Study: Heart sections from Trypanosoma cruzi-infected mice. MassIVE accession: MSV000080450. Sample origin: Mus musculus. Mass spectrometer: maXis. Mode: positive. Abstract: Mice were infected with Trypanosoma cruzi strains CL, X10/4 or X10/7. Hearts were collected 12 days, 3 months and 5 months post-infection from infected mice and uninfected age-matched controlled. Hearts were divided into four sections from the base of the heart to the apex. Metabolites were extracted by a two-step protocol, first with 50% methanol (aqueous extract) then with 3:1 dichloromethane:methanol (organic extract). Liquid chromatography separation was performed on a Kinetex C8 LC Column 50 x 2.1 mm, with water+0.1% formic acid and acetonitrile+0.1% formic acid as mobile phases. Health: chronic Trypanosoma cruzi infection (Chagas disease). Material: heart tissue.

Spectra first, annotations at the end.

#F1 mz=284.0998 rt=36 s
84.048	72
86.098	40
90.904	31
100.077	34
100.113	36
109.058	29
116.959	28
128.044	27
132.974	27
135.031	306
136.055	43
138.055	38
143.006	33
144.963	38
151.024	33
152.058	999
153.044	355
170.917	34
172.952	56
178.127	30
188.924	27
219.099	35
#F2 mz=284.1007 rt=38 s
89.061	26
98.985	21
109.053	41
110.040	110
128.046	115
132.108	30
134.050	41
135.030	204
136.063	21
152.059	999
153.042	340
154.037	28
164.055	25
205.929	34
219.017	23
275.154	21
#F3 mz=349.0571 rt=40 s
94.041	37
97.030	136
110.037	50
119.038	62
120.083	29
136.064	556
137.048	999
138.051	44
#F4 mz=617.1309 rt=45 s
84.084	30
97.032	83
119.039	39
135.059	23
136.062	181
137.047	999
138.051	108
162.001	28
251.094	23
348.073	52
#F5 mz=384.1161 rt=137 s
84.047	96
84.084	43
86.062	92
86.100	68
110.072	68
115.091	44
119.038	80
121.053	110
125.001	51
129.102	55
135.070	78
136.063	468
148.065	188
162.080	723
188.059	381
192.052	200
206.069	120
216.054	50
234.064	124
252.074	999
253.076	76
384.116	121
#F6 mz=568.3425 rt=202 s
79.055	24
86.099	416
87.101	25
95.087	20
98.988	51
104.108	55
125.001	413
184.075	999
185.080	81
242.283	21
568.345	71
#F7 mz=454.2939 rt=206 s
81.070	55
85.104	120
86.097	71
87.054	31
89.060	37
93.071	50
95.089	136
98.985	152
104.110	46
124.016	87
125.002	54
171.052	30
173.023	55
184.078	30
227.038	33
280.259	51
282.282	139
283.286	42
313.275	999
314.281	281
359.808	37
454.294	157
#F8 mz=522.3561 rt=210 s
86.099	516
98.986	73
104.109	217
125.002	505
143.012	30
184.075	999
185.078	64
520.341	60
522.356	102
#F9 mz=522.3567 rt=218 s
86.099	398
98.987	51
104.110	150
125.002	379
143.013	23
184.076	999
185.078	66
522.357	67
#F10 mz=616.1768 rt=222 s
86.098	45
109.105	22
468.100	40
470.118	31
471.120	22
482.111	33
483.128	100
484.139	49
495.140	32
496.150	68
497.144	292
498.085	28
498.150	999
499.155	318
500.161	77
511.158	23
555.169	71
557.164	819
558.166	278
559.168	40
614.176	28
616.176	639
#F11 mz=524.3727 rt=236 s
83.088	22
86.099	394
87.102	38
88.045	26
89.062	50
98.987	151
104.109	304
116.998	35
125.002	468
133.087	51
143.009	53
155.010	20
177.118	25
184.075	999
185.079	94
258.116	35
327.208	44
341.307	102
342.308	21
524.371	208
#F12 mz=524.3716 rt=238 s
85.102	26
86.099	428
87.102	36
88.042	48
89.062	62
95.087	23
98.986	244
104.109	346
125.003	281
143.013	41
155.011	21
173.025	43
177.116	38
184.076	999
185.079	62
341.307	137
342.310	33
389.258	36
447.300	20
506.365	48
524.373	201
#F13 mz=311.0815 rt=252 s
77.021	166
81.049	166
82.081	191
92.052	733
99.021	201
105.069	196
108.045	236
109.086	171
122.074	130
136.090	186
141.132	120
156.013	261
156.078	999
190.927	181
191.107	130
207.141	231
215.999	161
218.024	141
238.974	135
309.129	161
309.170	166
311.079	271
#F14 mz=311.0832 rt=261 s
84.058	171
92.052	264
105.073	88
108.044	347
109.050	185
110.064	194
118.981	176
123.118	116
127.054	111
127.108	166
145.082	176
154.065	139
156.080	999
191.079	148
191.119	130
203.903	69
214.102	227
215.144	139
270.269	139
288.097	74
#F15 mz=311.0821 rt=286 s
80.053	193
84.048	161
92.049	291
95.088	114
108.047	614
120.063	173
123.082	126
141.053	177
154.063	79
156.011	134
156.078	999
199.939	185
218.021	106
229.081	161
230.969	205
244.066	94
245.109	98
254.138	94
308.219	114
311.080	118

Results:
F1 (284.0998): C10H14N5O5+; most likely C10H13N5O5 as [M+H]+. No structure assigned. Class: Purine nucleosides.
Structure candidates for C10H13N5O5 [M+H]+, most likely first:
Guanosine, Nc1nc2c(ncn2C2OC(CO)C(O)C2O)c(=O)[nH]1 (0.41)
not listed (0.59)
F2 (284.1007): C10H14N5O5+; most likely C10H13N5O5 as [M+H]+. No structure assigned. Class: Purine nucleosides.
Fragment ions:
128.046 C4H6N3O2+
Structure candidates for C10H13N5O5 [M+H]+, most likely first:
Guanosine, Nc1nc2c(ncn2C2OC(CO)C(O)C2O)c(=O)[nH]1 (0.42)
not listed (0.58)
F3 (349.0571): Formula C10H13N4O8P, ion [M+H]+. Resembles Inosine-5'-monophosphate (O=c1[nH]cnc2c1ncn2C1OC(COP(=O)(O)O)C(O)C1O) but not peak for peak; possibly an isomer. Belongs to Nucleosides, nucleotides, and analogues / Purine nucleotides.
F4 (617.1309): Unknown.
F5 (384.1161): Tentative: S-N6-succinyladenosine (C14H17N5O8, [M+H]+), OC(=O)C(CC(=O)O)Nc1ncnc2c1ncn2C1OC(CO)C(O)C1O, or a close isomer. Class: Nucleosides, nucleotides, and analogues > Purine nucleosides.
Fragment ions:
234.064 C9H8N5O3+
252.074 C9H10N5O4+
384.116 C14H18N5O8+ precursor
F6 (568.3425): lysophosphatidylcholine; LPC 22:6; C30H50NO7P; [M+H]+.
Fragment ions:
104.108 C5H14NO+
125.001 C2H6O4P+
568.345 C30H51NO7P+ precursor
F7 (454.2939): Level 3: LPE 16:0 | C21H44NO7P | [M+H]+.
Fragment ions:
81.070 C6H9+
93.071 C7H9+
98.985 H4O4P+
124.016 C2H7NO3P+
282.282 C18H36NO+
313.275 C19H37O3+
454.294 C21H45NO7P+ precursor
F8 (522.3561): Composition C26H53NO7P+; not identified further. Class: Glycerophospholipids.
F9 (522.3567): Composition C26H53NO7P+; not identified further. Class: Glycerophospholipids. Confidence 1.00.
Fragment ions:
184.076 C12H10NO+
522.357 C26H53NO7P+ precursor
F10 (616.1768): No annotation.
F11 (524.3727): [M+H]+ of LPC 18:0, C26H54NO7P; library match, given at the level the spectrum supports. Compound class: lysophosphatidylcholine.
Fragment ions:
143.009 C2H8O5P+
155.010 C3H8O5P+
341.307 C21H41O3+
524.371 C26H55NO7P+ precursor
F12 (524.3716): Composition C26H55NO7P+; not identified further. Class: Glycerophospholipids. Confidence 1.00.
Fragment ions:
184.076 C12H10NO+
341.307 C21H41O3+
506.365 C26H53NO6P+ loss of H2O
524.373 C26H55NO7P+ precursor
F13 (311.0815): [M+H]+ of C12H14N4O4S: Sulfadimethoxine, COc1cc(NS(=O)(=O)c2ccc(N)cc2)nc(OC)n1, or an isomer much like it. Class: Benzene and substituted derivatives.
Fragment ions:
92.052 C3H10NS+
105.069 C8H9+
108.045 C6H6NO+
156.013 C6H6NO2S+
218.024 C6H8N3O4S+ loss of C6H7N
311.079 C12H15N4O4S+ precursor
Structure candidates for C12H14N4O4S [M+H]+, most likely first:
Sulfadimethoxine, COc1cc(NS(=O)(=O)c2ccc(N)cc2)nc(OC)n1 (0.45)
Sulfadoxine, COc1ncnc(NS(=O)(=O)c2ccc(N)cc2)c1OC (0.04)
sulphamoprine, COc1cc(OC)nc(NS(=O)(=O)c2ccc(N)cc2)n1 (0.03)
not listed (0.48)
F14 (311.0832): [M+H]+ of C12H14N4O4S: Sulfadimethoxine, COc1cc(NS(=O)(=O)c2ccc(N)cc2)nc(OC)n1, or an isomer much like it. Class: Benzene and substituted derivatives.
Fragment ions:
92.052 C3H10NS+
108.044 C6H6NO+
118.981 C3H3O3S+
123.118 C9H15+
127.054 C10H7+
156.080 C11H10N+
191.079 C5H11N4O4+
191.119 C11H15N2O+
Structure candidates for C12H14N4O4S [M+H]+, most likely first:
Sulfadimethoxine, COc1cc(NS(=O)(=O)c2ccc(N)cc2)nc(OC)n1 (0.45)
Sulfadoxine, COc1ncnc(NS(=O)(=O)c2ccc(N)cc2)c1OC (0.07)
sulphamoprine, COc1cc(OC)nc(NS(=O)(=O)c2ccc(N)cc2)n1 (0.04)
not listed (0.44)
F15 (311.0821): [M+H]+ of C12H14N4O4S: Sulfadimethoxine, COc1cc(NS(=O)(=O)c2ccc(N)cc2)nc(OC)n1, or an isomer much like it. Class: Benzene and substituted derivatives. Confidence 1.00.
Fragment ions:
92.049 C6H6N+
123.082 C8H11O+
156.011 C6H6NO2S+
156.078 C6H10N3O2+
244.066 C10H14NO4S+ loss of C2HN3
311.080 C12H15N4O4S+ precursor
Structure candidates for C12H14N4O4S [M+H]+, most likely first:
Sulfadimethoxine, COc1cc(NS(=O)(=O)c2ccc(N)cc2)nc(OC)n1 (0.34)
sulphamoprine, COc1cc(OC)nc(NS(=O)(=O)c2ccc(N)cc2)n1 (0.07)
Sulfadoxine, COc1ncnc(NS(=O)(=O)c2ccc(N)cc2)c1OC (0.06)
not listed (0.53)
